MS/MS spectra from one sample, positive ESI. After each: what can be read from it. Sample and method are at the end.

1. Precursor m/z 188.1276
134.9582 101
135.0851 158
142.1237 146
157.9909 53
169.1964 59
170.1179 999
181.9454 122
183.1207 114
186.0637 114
C9H18NO3+; most likely C9H17NO3 as [M+H]+. No structure assigned. Eluted at 153 s.
Peak formulas, by exact mass: 170.1179: C9H16NO2+
Ranked candidates for C9H17NO3 [M+H]+: 8-amino-7-oxononanoic acid, CC(N)C(=O)CCCCCC(=O)O: 0.27; 9-amino-8-oxononanoic acid, NCC(=O)CCCCCCC(=O)O: 0.06; Hyacinthacine A4, CC1CCC2C(O)C(O)C(CO)N12: 0.05; something else: 0.62

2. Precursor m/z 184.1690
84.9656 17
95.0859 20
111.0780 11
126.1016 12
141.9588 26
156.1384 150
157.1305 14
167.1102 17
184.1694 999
C11H22NO+; most likely C11H21NO as [M+H]+. No structure assigned. Eluted at 194 s.
Peak formulas, by exact mass: 95.0859: C7H11+; 156.1384: C9H18NO+; 184.1694: precursor

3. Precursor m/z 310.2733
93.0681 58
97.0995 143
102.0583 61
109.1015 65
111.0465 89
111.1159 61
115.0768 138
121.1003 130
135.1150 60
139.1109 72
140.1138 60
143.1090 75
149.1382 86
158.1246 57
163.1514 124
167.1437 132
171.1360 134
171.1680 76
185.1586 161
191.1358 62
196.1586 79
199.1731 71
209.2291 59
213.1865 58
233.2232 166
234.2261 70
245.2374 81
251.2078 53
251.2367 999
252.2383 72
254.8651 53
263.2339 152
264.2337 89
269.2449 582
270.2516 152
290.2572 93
The ion is C19H36NO2+. Eluted at 452 s.
Peak formulas, by exact mass: 97.0995: C7H13+; 109.1015: C8H13+; 111.1159: C8H15+; 121.1003: C9H13+; 135.1150: C10H15+; 139.1109: C9H15O+; 171.1360: C10H19O2+; 251.2367: C17H31O+; 263.2339: C18H31O+; 269.2449: C17H33O2+

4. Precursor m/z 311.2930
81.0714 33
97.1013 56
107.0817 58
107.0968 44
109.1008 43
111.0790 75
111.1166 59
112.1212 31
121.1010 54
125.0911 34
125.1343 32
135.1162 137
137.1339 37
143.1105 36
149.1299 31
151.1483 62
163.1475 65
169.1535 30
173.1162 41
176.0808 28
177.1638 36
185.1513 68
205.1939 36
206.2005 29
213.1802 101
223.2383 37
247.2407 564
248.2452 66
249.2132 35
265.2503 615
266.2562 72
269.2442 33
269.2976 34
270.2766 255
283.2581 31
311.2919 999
The ion is C20H39O2+. Likely class: Fatty Acyls. Eluted at 460 s.
Peak formulas, by exact mass: 97.1013: C7H13+; 109.1008: C8H13+; 111.0790: C7H11O+; 111.1166: C8H15+; 121.1010: C9H13+; 135.1162: C10H15+; 151.1483: C11H19+; 163.1475: C12H19+; 185.1513: C11H21O2+; 247.2407: C18H31+; 265.2503: C18H33O+; 269.2442: C17H33O2+; 311.2919: precursor

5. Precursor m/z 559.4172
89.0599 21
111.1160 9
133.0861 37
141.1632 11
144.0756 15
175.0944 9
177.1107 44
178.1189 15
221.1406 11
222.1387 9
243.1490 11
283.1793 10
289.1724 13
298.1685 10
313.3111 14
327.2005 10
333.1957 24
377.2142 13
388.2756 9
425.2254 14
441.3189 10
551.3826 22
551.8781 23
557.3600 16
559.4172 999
C29H60NaO8+; most likely C29H60O8 as [M+Na]+. No structure assigned. This ion alone may not settle the call. Eluted at 462 s.
Peak formulas, by exact mass: 111.1160: C8H15+; 141.1632: C10H21+; 175.0944: C8H15O4+; 313.3111: C20H41O2+; 327.2005: C14H31O8+; 377.2142: C16H34NaO8+; 441.3189: C23H46NaO6+; 559.4172: precursor

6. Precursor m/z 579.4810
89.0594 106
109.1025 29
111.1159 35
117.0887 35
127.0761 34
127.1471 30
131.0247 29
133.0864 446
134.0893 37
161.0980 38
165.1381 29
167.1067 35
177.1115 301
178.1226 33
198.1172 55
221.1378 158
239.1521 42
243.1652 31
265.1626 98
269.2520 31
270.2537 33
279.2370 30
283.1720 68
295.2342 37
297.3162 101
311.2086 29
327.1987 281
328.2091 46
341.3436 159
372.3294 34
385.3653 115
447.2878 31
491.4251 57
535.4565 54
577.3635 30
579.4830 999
C32H67O8+; most likely C32H66O8 as [M+H]+. No structure assigned. Likely class: Organooxygen compounds. Eluted at 512 s.
Peak formulas, by exact mass: 111.1159: C8H15+; 127.0761: C7H11O2+; 127.1471: C9H19+; 167.1067: C10H15O2+; 265.1626: C12H25O6+; 283.1720: C12H27O7+; 297.3162: C20H41O+; 327.1987: C14H31O8+; 385.3653: C24H49O3+; 491.4251: C28H59O6+; 535.4565: C30H63O7+; 579.4830: precursor
Ranked candidates for C32H66O8 [M+H]+: CCCCCCCCCCCCCCCCCCOCCOCCOCCOCCOCCOCCOCCO: 0.40; something else: 0.60

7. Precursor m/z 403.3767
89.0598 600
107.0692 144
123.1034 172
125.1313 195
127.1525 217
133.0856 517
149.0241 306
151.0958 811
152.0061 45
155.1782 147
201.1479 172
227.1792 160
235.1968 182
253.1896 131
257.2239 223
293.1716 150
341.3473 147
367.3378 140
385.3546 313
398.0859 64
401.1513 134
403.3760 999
C24H51O4+; most likely C24H50O4 as [M+H]+. No structure assigned. Likely class: Organooxygen compounds. Eluted at 517 s.
Peak formulas, by exact mass: 107.0692: C4H11O3+; 125.1313: C9H17+; 151.0958: C6H15O4+; 155.1782: C11H23+; 201.1479: C11H21O3+; 403.3760: precursor
Ranked candidates for C24H50O4 [M+H]+: 2-[2-(2-octadecoxyethoxy)ethoxy]ethanol, CCCCCCCCCCCCCCCCCCOCCOCCOCCO: 0.46; 1-[2-[2-(2-nonoxyethoxy)ethoxy]ethoxy]nonane, CCCCCCCCCOCCOCCOCCOCCCCCCCCC: 0.07; 1-[2-[2-(2-octoxyethoxy)ethoxy]ethoxy]decane, CCCCCCCCCCOCCOCCOCCOCCCCCCCC: 0.06; 1-[2-[2-(2-pentoxyethoxy)ethoxy]ethoxy]tridecane, CCCCCCCCCCCCCOCCOCCOCCOCCCCC: 0.04; 1-[2-[2-(2-hexoxyethoxy)ethoxy]ethoxy]dodecane, CCCCCCCCCCCCOCCOCCOCCOCCCCCC: 0.03; something else: 0.34

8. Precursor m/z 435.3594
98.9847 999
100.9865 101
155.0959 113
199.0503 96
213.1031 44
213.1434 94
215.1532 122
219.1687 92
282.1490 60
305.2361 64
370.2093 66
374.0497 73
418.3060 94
The ion is C24H52O4P+. Likely class: Organic phosphoric acids and derivatives. Eluted at 560 s.
Peak formulas, by exact mass: 98.9847: H4O4P+
Ranked candidates for C24H51O4P [M+H]+: Tris(2-ethylhexyl)phosphate, CCCCC(CC)COP(=O)(OCC(CC)CCCC)OCC(CC)CCCC: 0.43; trioctyl phosphate, CCCCCCCCOP(=O)(OCCCCCCCC)OCCCCCCCC: 0.03; something else: 0.54

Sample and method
Source: Homo sapiens
Mass spectrometer: maXis
Preparation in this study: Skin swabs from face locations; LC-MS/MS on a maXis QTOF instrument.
Run details: time: day 14, 4 hours after use; material: facial skin swab; treatment: Colgate facial cleanser
Study: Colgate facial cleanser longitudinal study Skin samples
